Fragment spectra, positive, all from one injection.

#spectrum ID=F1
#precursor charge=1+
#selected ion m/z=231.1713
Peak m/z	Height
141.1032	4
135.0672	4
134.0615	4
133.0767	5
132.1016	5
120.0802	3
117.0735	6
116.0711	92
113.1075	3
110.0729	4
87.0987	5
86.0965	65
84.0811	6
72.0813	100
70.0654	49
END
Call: Likely formula C11H22N2O3 ([M+H]+, ion C11H23N2O3+). Retention time: 2.6 min.
Peak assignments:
m/z 141.1032 C7H13N2O+
m/z 133.0767 C8H9N2+
m/z 132.1016 C6H14NO2+
m/z 116.0711 C5H10NO2+
m/z 86.0965 C5H12N+
m/z 84.0811 C5H10N+
m/z 72.0813 C4H10N+
m/z 70.0654 C4H8N+

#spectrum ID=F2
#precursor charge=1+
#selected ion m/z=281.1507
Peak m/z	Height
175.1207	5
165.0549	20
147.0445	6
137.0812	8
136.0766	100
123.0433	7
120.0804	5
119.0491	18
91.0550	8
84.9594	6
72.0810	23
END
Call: Likely formula C14H20N2O4 ([M+H]+, ion C14H21N2O4+). Class: Carboxylic acids and derivatives. Retention time: 1.4 min.
Peak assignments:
m/z 165.0549 C9H9O3+
m/z 147.0445 C9H7O2+
m/z 136.0766 C8H10NO+
m/z 123.0433 C7H7O2+
m/z 120.0804 C8H10N+
m/z 119.0491 C8H7O+
m/z 91.0550 C7H7+
m/z 72.0810 C4H10N+
Structure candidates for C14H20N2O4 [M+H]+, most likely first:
0.11 CCCC(N)C(=O)NC(Cc1ccc(O)cc1)C(=O)O
0.05 Tyrosyl-Valine, CC(C)C(NC(=O)C(N)Cc1ccc(O)cc1)C(=O)O
0.03 CCC(CN)C(=O)NC(Cc1ccc(O)cc1)C(=O)O
0.81 none of these

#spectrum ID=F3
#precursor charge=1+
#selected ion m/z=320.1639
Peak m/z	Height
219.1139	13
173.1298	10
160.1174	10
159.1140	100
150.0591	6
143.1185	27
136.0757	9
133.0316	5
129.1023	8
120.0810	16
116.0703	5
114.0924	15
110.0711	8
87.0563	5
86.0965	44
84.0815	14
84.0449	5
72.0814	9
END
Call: Likely formula C13H25N3O4S ([M+H]+, ion C13H26N3O4S+). Retention time: 3.0 min.
Peak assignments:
m/z 219.1139 C12H15N2O2+
m/z 173.1298 C8H17N2O2+
m/z 159.1140 C7H15N2O2+
m/z 150.0591 C5H12NO2S+
m/z 143.1185 C7H15N2O+
m/z 136.0757 C8H10NO+
m/z 133.0316 C5H9O2S+
m/z 129.1023 C6H13N2O+
m/z 120.0810 C8H10N+
m/z 116.0703 C5H10NO2+
m/z 114.0924 C6H12NO+
m/z 110.0711 C5H8N3+
m/z 87.0563 C3H7N2O+
m/z 86.0965 C5H12N+
m/z 84.0815 C5H10N+
m/z 84.0449 C4H6NO+
m/z 72.0814 C4H10N+

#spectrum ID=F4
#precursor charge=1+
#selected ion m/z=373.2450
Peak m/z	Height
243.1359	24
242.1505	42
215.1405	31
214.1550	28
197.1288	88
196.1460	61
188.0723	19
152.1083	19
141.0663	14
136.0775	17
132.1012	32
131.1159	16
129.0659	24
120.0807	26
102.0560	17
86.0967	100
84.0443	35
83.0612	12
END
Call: Likely formula C17H32N4O5 ([M+H]+, ion C17H33N4O5+). Retention time: 3.4 min.
Peak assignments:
m/z 243.1359 C11H19N2O4+
m/z 242.1505 C11H20N3O3+
m/z 215.1405 C10H19N2O3+
m/z 214.1550 C10H20N3O2+
m/z 197.1288 C10H17N2O2+
m/z 196.1460 C10H18N3O+
m/z 188.0723 C11H10NO2+
m/z 152.1083 C9H14NO+
m/z 141.0663 C6H9N2O2+
m/z 136.0775 C8H10NO+
m/z 129.0659 C5H9N2O2+
m/z 120.0807 C8H10N+
m/z 102.0560 C4H8NO2+
m/z 86.0967 C5H12N+
m/z 84.0443 C4H6NO+
m/z 83.0612 C4H7N2+

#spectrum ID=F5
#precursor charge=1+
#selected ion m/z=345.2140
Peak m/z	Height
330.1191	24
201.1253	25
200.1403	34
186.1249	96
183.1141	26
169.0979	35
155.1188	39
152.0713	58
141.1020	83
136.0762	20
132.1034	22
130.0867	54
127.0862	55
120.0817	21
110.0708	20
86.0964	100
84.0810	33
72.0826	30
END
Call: Likely formula C15H28N4O5 ([M+H]+, ion C15H29N4O5+). Retention time: 3.0 min.
Peak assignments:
m/z 201.1253 C9H17N2O3+
m/z 200.1403 C9H18N3O2+
m/z 186.1249 C8H16N3O2+
m/z 183.1141 C9H15N2O2+
m/z 169.0979 C8H13N2O2+
m/z 155.1188 C8H15N2O+
m/z 152.0713 C8H10NO2+
m/z 141.1020 C7H13N2O+
m/z 136.0762 C8H10NO+
m/z 132.1034 C6H14NO2+
m/z 130.0867 C6H12NO2+
m/z 127.0862 C6H11N2O+
m/z 120.0817 C8H10N+
m/z 110.0708 C5H8N3+
m/z 86.0964 C5H12N+
m/z 84.0810 C5H10N+
Structure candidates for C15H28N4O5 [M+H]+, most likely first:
0.19 Asn-Val-Leu, CC(C)CC(NC(=O)C(NC(=O)C(N)CC(N)=O)C(C)C)C(=O)O
0.05 Asn-Val-Ile, CCC(C)C(NC(=O)C(NC(=O)C(N)CC(N)=O)C(C)C)C(=O)O
0.76 none of these

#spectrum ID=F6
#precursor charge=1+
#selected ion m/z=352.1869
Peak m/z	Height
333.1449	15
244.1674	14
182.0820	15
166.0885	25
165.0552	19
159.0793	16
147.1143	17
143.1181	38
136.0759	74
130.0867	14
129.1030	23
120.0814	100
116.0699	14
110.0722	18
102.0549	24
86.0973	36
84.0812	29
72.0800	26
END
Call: Likely formula C17H25N3O5 ([M+H]+, ion C17H26N3O5+). Retention time: 2.7 min.
Peak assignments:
m/z 244.1674 C11H22N3O3+
m/z 182.0820 C9H12NO3+
m/z 165.0552 C9H9O3+
m/z 147.1143 C6H15N2O2+
m/z 143.1181 C7H15N2O+
m/z 136.0759 C8H10NO+
m/z 130.0867 C6H12NO2+
m/z 129.1030 C6H13N2O+
m/z 120.0814 C8H10N+
m/z 116.0699 C5H10NO2+
m/z 110.0722 C5H8N3+
m/z 102.0549 C4H8NO2+
m/z 86.0973 C5H12N+
m/z 84.0812 C5H10N+
m/z 72.0800 C4H10N+
Structure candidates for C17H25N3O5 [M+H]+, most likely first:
0.08 Gly-Leu-Tyr, CC(C)CC(NC(=O)CN)C(=O)NC(Cc1ccc(O)cc1)C(=O)O
0.05 Leu-Gly-Tyr, CC(C)CC(N)C(=O)NCC(=O)NC(Cc1ccc(O)cc1)C(=O)O
0.87 none of these

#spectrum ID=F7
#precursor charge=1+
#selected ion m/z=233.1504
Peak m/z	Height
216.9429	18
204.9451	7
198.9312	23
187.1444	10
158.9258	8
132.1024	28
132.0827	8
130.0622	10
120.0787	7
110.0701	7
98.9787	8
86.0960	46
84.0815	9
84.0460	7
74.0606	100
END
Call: Likely formula C10H20N2O4 ([M+H]+, ion C10H21N2O4+). Retention time: 1.3 min.
Peak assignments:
m/z 187.1444 C9H19N2O2+
m/z 132.1024 C6H14NO2+
m/z 132.0827 C9H10N+
m/z 86.0960 C5H12N+
m/z 84.0815 C5H10N+
m/z 84.0460 C4H6NO+
m/z 74.0606 C3H8NO+

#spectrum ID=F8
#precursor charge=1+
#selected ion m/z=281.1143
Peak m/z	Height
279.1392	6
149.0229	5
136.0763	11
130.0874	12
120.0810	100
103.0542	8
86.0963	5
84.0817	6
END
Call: Likely formula C13H16N2O5 ([M+H]+, ion C13H17N2O5+). Retention time: 1.0 min.
Peak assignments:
m/z 149.0229 C8H5O3+
m/z 136.0763 C8H10NO+
m/z 130.0874 C6H12NO2+
m/z 120.0810 C8H10N+
m/z 103.0542 C8H7+
m/z 86.0963 C5H12N+
m/z 84.0817 C5H10N+
Structure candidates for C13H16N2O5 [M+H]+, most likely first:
0.56 H-phe-asp-oh, NC(Cc1ccccc1)C(=O)NC(CC(=O)O)C(=O)O
0.44 none of these

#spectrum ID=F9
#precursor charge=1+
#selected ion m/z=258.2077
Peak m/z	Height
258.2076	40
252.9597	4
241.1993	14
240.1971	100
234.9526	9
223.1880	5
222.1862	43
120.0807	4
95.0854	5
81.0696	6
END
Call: Likely formula C14H27NO3 ([M+H]+, ion C14H28NO3+). Retention time: 3.3 min.
Peak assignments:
m/z 258.2076 C14H28NO3+ (precursor)
m/z 240.1971 C14H26NO2+
m/z 222.1862 C14H24NO+
m/z 95.0854 C7H11+
m/z 81.0696 C6H9+
Structure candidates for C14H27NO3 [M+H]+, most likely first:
0.21 CC1NC(CCCCCCCC(=O)O)CCC1O
0.79 none of these

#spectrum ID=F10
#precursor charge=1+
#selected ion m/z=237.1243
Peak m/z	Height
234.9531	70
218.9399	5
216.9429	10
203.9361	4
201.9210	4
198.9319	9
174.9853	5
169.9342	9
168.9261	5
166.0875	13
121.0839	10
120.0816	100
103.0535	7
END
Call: Likely formula C12H16N2O3 ([M+H]+, ion C12H17N2O3+). Class: Carboxylic acids and derivatives. Retention time: 2.0 min.
Peak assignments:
m/z 166.0875 C9H12NO2+
m/z 120.0816 C8H10N+
m/z 103.0535 C8H7+

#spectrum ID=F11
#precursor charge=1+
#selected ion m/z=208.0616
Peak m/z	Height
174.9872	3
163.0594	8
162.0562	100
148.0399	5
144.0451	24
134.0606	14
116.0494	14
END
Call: Likely formula C10H9NO4 ([M+H]+, ion C10H10NO4+). Retention time: 2.8 min.
Peak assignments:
m/z 162.0562 C9H8NO2+
m/z 148.0399 C8H6NO2+
m/z 144.0451 C9H6NO+
m/z 134.0606 C8H8NO+
m/z 116.0494 C8H6N+
Structure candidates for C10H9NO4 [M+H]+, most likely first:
0.14 2-(7-hydroxy-2-oxo-1,3-dihydroindol-3-yl)acetic acid, O=C(O)CC1C(=O)Nc2c(O)cccc21
0.05 2-(6-hydroxy-2-oxo-1,3-dihydroindol-3-yl)acetic acid, O=C(O)CC1C(=O)Nc2cc(O)ccc21
0.03 2-(5-hydroxy-2-oxo-1,3-dihydroindol-3-yl)acetic acid, O=C(O)CC1C(=O)Nc2ccc(O)cc21 (in silico)
0.78 none of these

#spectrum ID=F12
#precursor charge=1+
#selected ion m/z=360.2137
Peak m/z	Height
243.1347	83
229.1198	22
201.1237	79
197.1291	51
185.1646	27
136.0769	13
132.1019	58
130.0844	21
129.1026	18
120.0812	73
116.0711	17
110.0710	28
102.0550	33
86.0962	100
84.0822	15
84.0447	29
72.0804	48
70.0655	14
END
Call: Likely formula C16H29N3O6 ([M+H]+, ion C16H30N3O6+). Retention time: 3.2 min.
Peak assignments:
m/z 243.1347 C11H19N2O4+
m/z 229.1198 C10H17N2O4+
m/z 201.1237 C9H17N2O3+
m/z 197.1291 C10H17N2O2+
m/z 185.1646 C10H21N2O+
m/z 136.0769 C8H10NO+
m/z 132.1019 C6H14NO2+
m/z 129.1026 C6H13N2O+
m/z 120.0812 C8H10N+
m/z 116.0711 C5H10NO2+
m/z 110.0710 C5H8N3+
m/z 102.0550 C4H8NO2+
m/z 86.0962 C5H12N+
m/z 84.0822 C5H10N+
m/z 84.0447 C4H6NO+
m/z 72.0804 C4H10N+
m/z 70.0655 C4H8N+

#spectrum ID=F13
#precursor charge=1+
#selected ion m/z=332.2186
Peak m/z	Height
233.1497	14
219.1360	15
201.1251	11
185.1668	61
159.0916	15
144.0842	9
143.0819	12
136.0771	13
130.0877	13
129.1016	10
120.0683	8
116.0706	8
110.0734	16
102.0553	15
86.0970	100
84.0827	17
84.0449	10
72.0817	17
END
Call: Likely formula C15H29N3O5 ([M+H]+, ion C15H30N3O5+). Retention time: 2.5 min.
Peak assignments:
m/z 233.1497 C10H21N2O4+
m/z 219.1360 C9H19N2O4+
m/z 201.1251 C9H17N2O3+
m/z 185.1668 C10H21N2O+
m/z 159.0916 C10H11N2+
m/z 143.0819 C6H11N2O2+
m/z 136.0771 C8H10NO+
m/z 130.0877 C6H12NO2+
m/z 129.1016 C6H13N2O+
m/z 116.0706 C5H10NO2+
m/z 102.0553 C4H8NO2+
m/z 86.0970 C5H12N+
m/z 84.0449 C4H6NO+
m/z 72.0817 C4H10N+

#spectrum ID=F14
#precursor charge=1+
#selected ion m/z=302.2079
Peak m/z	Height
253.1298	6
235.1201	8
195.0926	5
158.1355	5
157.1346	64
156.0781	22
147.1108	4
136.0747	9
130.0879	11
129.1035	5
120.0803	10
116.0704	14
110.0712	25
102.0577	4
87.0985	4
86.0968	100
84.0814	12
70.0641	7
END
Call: Likely formula C14H27N3O4 ([M+H]+, ion C14H28N3O4+). Retention time: 3.0 min.
Peak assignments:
m/z 157.1346 C8H17N2O+
m/z 156.0781 C6H10N3O2+
m/z 130.0879 C6H12NO2+
m/z 129.1035 C6H13N2O+
m/z 120.0803 C8H10N+
m/z 116.0704 C5H10NO2+
m/z 110.0712 C5H8N3+
m/z 86.0968 C5H12N+
m/z 84.0814 C5H10N+
m/z 70.0641 C4H8N+
Structure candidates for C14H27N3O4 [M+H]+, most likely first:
0.12 Ala-Leu-Val, CC(C)CC(NC(=O)C(C)N)C(=O)NC(C(=O)O)C(C)C
0.11 Ala-Ile-Val, CCC(C)C(NC(=O)C(C)N)C(=O)NC(C(=O)O)C(C)C
0.03 Leu-Ala-Val, CC(C)CC(N)C(=O)NC(C)C(=O)NC(C(=O)O)C(C)C
0.74 none of these

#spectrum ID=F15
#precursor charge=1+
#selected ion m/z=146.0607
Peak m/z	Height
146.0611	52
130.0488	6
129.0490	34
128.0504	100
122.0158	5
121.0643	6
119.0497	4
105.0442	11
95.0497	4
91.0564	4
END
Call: Composition C9H8NO+; not identified further. Possibly formed in the source. Retention time: 3.4 min.
Peak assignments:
m/z 146.0611 C9H8NO+ (precursor)
m/z 128.0504 C9H6N+
m/z 119.0497 C8H7O+

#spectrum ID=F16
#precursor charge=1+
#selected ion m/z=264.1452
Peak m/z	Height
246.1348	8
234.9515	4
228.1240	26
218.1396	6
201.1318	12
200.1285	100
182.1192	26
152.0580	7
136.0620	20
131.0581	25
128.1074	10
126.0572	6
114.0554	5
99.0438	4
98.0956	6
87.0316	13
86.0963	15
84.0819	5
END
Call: Likely formula C11H21NO6 ([M+H]+, ion C11H22NO6+). Retention time: 0.6 min.
Peak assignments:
m/z 246.1348 C11H20NO5+
m/z 228.1240 C11H18NO4+
m/z 218.1396 C10H20NO4+
m/z 200.1285 C10H18NO3+
m/z 182.1192 C10H16NO2+
m/z 136.0620 C4H10NO4+
m/z 128.1074 C7H14NO+
m/z 114.0554 C5H8NO2+
m/z 98.0956 C6H12N+
m/z 86.0963 C5H12N+
m/z 84.0819 C5H10N+
Structure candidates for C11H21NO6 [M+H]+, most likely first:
0.19 CC(C)CC(NCC(=O)C(O)C(O)CO)C(=O)O
0.16 CC(C)CC(NCC1(O)OCC(O)C1O)C(=O)O (in silico)
0.65 none of these

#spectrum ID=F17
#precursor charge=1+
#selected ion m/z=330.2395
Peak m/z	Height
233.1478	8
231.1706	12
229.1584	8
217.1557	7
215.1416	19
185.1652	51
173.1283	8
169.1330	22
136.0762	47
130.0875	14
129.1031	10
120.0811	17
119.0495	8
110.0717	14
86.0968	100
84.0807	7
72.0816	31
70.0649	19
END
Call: Likely formula C16H31N3O4 ([M+H]+, ion C16H32N3O4+). Retention time: 3.2 min.
Peak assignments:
m/z 231.1706 C11H23N2O3+
m/z 217.1557 C10H21N2O3+
m/z 215.1416 C10H19N2O3+
m/z 185.1652 C10H21N2O+
m/z 173.1283 C8H17N2O2+
m/z 169.1330 C9H17N2O+
m/z 136.0762 C8H10NO+
m/z 130.0875 C6H12NO2+
m/z 129.1031 C6H13N2O+
m/z 120.0811 C8H10N+
m/z 119.0495 C8H7O+
m/z 110.0717 C5H8N3+
m/z 86.0968 C5H12N+
m/z 84.0807 C5H10N+
m/z 72.0816 C4H10N+
m/z 70.0649 C4H8N+

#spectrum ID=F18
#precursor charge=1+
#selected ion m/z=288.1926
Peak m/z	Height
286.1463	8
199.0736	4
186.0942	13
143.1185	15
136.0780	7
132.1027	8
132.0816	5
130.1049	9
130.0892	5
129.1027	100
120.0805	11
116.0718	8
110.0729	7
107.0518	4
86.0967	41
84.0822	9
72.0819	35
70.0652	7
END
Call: Likely formula C13H25N3O4 ([M+H]+, ion C13H26N3O4+). Retention time: 3.0 min.
Peak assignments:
m/z 143.1185 C7H15N2O+
m/z 132.1027 C6H14NO2+
m/z 132.0816 C9H10N+
m/z 129.1027 C6H13N2O+
m/z 120.0805 C8H10N+
m/z 116.0718 C5H10NO2+
m/z 86.0967 C5H12N+
m/z 84.0822 C5H10N+
m/z 72.0819 C4H10N+
m/z 70.0652 C4H8N+
Structure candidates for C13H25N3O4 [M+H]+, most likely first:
0.07 Gly-Ile-Val, CCC(C)C(NC(=O)CN)C(=O)NC(C(=O)O)C(C)C
0.06 Gly-Val-Ile, CCC(C)C(NC(=O)C(NC(=O)CN)C(C)C)C(=O)O
0.87 none of these

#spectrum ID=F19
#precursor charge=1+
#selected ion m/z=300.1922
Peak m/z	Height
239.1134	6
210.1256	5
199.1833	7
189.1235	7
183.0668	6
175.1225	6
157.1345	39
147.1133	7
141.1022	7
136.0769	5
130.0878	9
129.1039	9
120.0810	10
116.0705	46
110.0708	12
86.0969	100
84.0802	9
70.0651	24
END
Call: Likely formula C14H25N3O4 ([M+H]+, ion C14H26N3O4+). Retention time: 2.9 min.
Peak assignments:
m/z 210.1256 C10H16N3O2+
m/z 189.1235 C8H17N2O3+
m/z 183.0668 C9H11O4+
m/z 175.1225 C11H15N2+
m/z 157.1345 C8H17N2O+
m/z 147.1133 C6H15N2O2+
m/z 141.1022 C7H13N2O+
m/z 136.0769 C8H10NO+
m/z 130.0878 C6H12NO2+
m/z 129.1039 C6H13N2O+
m/z 120.0810 C8H10N+
m/z 116.0705 C5H10NO2+
m/z 110.0708 C5H8N3+
m/z 86.0969 C5H12N+
m/z 84.0802 C5H10N+
m/z 70.0651 C4H8N+

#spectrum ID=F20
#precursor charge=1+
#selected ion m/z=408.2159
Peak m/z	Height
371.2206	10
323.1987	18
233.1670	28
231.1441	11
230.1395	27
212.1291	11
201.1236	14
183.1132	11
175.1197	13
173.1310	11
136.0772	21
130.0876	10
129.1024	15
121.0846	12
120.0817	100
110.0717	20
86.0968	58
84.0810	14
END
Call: Likely formula C20H29N3O6 ([M+H]+, ion C20H30N3O6+). Retention time: 3.1 min.
Peak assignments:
m/z 323.1987 C17H27N2O4+
m/z 233.1670 C14H21N2O+
m/z 230.1395 C11H20NO4+
m/z 212.1291 C11H18NO3+
m/z 201.1236 C9H17N2O3+
m/z 183.1132 C9H15N2O2+
m/z 136.0772 C8H10NO+
m/z 130.0876 C6H12NO2+
m/z 129.1024 C6H13N2O+
m/z 120.0817 C8H10N+
m/z 110.0717 C5H8N3+
m/z 86.0968 C5H12N+
m/z 84.0810 C5H10N+
Structure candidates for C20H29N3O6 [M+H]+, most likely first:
0.07 Leu-Phe-Glu, CC(C)CC(N)C(=O)NC(Cc1ccccc1)C(=O)NC(CCC(=O)O)C(=O)O
0.07 Phe-Leu-Glu, CC(C)CC(NC(=O)C(N)Cc1ccccc1)C(=O)NC(CCC(=O)O)C(=O)O
0.86 none of these

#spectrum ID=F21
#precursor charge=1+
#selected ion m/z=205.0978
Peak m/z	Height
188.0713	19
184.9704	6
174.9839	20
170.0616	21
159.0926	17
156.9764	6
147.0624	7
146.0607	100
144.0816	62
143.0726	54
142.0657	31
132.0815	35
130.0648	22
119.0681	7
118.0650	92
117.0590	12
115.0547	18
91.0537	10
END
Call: Likely formula C11H12N2O2 ([M+H]+, ion C11H13N2O2+). Retention time: 2.0 min.
Peak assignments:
m/z 188.0713 C11H10NO2+
m/z 170.0616 C11H8NO+
m/z 159.0926 C10H11N2+
m/z 146.0607 C9H8NO+
m/z 144.0816 C10H10N+
m/z 142.0657 C10H8N+
m/z 132.0815 C9H10N+
m/z 130.0648 C9H8N+
m/z 118.0650 C8H8N+
m/z 115.0547 C9H7+
m/z 91.0537 C7H7+
Structure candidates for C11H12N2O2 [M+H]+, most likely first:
0.22 Tryptophan, NC(Cc1c[nH]c2ccccc12)C(=O)O
0.78 none of these

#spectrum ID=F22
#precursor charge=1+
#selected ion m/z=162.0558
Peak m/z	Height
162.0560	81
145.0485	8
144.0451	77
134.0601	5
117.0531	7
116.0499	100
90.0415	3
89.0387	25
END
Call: Likely formula C9H7NO2 ([M+H]+, ion C9H8NO2+). Retention time: 3.1 min.
Peak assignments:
m/z 162.0560 C9H8NO2+ (precursor)
m/z 144.0451 C9H6NO+
m/z 134.0601 C8H8NO+
m/z 116.0499 C8H6N+
m/z 89.0387 C7H5+
Structure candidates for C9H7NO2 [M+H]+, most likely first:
0.21 2,4-Quinolinediol, Oc1cc(O)c2ccccc2n1
0.06 2,8-Quinolinediol, O=c1ccc2cccc(O)c2[nH]1
0.04 quinoline-2,6-diol, Oc1ccc2nc(O)ccc2c1
0.04 7-hydroxy-1H-quinolin-2-one, O=c1ccc2ccc(O)cc2[nH]1
0.65 none of these

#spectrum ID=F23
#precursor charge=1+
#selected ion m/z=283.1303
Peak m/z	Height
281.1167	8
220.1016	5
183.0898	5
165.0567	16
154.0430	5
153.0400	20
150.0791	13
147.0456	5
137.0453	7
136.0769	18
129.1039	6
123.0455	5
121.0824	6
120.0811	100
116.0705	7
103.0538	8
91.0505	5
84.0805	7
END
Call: Likely formula C13H18N2O5 ([M+H]+, ion C13H19N2O5+). Class: Carboxylic acids and derivatives. Retention time: 0.9 min.
Peak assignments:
m/z 165.0567 C9H9O3+
m/z 147.0456 C9H7O2+
m/z 137.0453 C4H9O5+
m/z 136.0769 C8H10NO+
m/z 129.1039 C6H13N2O+
m/z 123.0455 C7H7O2+
m/z 120.0811 C8H10N+
m/z 116.0705 C5H10NO2+
m/z 103.0538 C8H7+
m/z 91.0505 C2H7N2O2+
m/z 84.0805 C5H10N+
Structure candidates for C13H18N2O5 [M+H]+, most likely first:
0.11 Thr-Tyr, CC(O)C(N)C(=O)NC(Cc1ccc(O)cc1)C(=O)O
0.89 none of these

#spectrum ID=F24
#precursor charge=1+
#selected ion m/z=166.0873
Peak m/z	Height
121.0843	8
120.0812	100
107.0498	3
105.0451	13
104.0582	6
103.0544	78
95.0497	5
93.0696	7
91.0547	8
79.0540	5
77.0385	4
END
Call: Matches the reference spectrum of Phenylalanine. Formula C9H11NO2, ion [M+H]+, structure NC(Cc1ccccc1)C(=O)O. A positional isomer or stereoisomer could give the same spectrum. Retention time: 0.8 min.
Peak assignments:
m/z 120.0812 C8H10N+ phenylalanine immonium
m/z 103.0544 C8H7+
m/z 95.0497 C6H7O+
m/z 93.0696 C7H9+ (piece *Cc1ccccc1)
m/z 91.0547 C7H7+ benzyl/tropylium
m/z 79.0540 C6H7+ (piece *c1ccccc1)

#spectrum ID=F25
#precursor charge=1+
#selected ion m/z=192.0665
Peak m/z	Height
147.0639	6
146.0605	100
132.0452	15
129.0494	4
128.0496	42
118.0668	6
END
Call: (2-oxo-2,3-dihydro-1H-indol-3-yl)acetic acid, C10H9NO3, [M+H]+, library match (level 2). SMILES O=C(O)CC1C(O)=Nc2ccccc21 The isomer 2-oxo-1,2,3,4-tetrahydroquinoline-4-carboxylic acid (O=C1CC(C(=O)O)c2ccccc2N1) fits about as well. Retention time: 3.2 min.
Peak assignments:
m/z 146.0605 C9H8NO+
m/z 132.0452 C8H6NO+
m/z 128.0496 C9H6N+
m/z 118.0668 C8H8N+

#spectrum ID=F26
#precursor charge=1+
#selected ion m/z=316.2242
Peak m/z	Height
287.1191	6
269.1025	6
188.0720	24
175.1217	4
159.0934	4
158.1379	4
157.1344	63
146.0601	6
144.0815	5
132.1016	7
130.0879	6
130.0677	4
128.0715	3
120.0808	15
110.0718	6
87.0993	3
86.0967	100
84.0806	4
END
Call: Likely formula C15H29N3O4 ([M+H]+, ion C15H30N3O4+). Retention time: 3.4 min.
Peak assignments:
m/z 157.1344 C8H17N2O+
m/z 146.0601 C9H8NO+
m/z 144.0815 C10H10N+
m/z 132.1016 C6H14NO2+
m/z 130.0879 C6H12NO2+
m/z 120.0808 C8H10N+
m/z 110.0718 C5H8N3+
m/z 86.0967 C5H12N+
m/z 84.0806 C5H10N+
Structure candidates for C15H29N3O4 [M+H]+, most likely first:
0.13 Leu-Ala-Leu, CC(C)CC(N)C(=O)NC(C)C(=O)NC(CC(C)C)C(=O)O
0.04 Leu-Ala-Ile, CCC(C)C(NC(=O)C(C)NC(=O)C(N)CC(C)C)C(=O)O
0.04 Ile-Ala-Leu, CCC(C)C(N)C(=O)NC(C)C(=O)NC(CC(C)C)C(=O)O
0.03 Ile-Ala-Ile, CCC(C)C(N)C(=O)NC(C)C(=O)NC(C(=O)O)C(C)CC
0.76 none of these

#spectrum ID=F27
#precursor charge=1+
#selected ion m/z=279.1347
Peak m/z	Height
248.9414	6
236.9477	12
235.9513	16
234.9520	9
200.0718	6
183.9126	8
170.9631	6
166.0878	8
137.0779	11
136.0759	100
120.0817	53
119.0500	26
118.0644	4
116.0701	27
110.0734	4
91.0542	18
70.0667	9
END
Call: Tentative: tyrosyl-proline (C14H18N2O4, [M+H]+), NC(Cc1ccc(O)cc1)C(=O)N1CCCC1C(=O)O, or a close isomer. Retention time: 2.2 min.
Peak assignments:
m/z 136.0759 C8H10NO+
m/z 120.0817 C8H10N+
m/z 119.0500 C8H7O+
m/z 118.0644 C8H8N+
m/z 116.0701 C5H10NO2+
m/z 91.0542 C7H7+
m/z 70.0667 C4H8N+

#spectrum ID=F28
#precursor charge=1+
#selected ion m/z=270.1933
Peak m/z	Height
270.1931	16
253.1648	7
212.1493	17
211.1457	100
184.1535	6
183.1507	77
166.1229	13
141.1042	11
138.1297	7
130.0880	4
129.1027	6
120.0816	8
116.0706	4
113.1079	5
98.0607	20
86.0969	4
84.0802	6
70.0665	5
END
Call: Likely formula C12H23N5O2 ([M+H]+, ion C12H24N5O2+). Retention time: 2.4 min.
Peak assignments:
m/z 270.1931 C12H24N5O2+ (precursor)
m/z 211.1457 C11H19N2O2+
m/z 183.1507 C10H19N2O+
m/z 166.1229 C10H16NO+
m/z 141.1042 C7H13N2O+
m/z 138.1297 C9H16N+
m/z 130.0880 C6H12NO2+
m/z 129.1027 C6H13N2O+
m/z 120.0816 C8H10N+
m/z 116.0706 C5H10NO2+
m/z 113.1079 C6H13N2+
m/z 98.0607 C5H8NO+
m/z 86.0969 C5H12N+
m/z 84.0802 C5H10N+
m/z 70.0665 C4H8N+
Structure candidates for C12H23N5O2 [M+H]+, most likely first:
0.44 cyclo(L-Leu-Arg), CC(C)CC1NC(=O)C(CCCNC(=N)N)NC1=O
0.07 CCC(C)C1NC(=O)C(CCCNC(=N)N)NC1=O (in silico)
0.49 none of these

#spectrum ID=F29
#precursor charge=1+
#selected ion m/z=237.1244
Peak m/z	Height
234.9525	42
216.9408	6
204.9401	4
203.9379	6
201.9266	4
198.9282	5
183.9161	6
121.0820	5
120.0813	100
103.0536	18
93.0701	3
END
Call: Likely formula C12H16N2O3 ([M+H]+, ion C12H17N2O3+). Class: Carboxylic acids and derivatives. Retention time: 1.5 min.
Peak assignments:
m/z 120.0813 C8H10N+
m/z 103.0536 C8H7+

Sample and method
Species: Mus musculus
Acquired on: maXis
Preparation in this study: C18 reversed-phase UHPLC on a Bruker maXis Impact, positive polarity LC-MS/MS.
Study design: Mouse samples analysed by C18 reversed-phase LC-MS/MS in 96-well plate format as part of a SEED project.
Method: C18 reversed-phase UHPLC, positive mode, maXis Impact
Study: SEED - select analysis files
Repository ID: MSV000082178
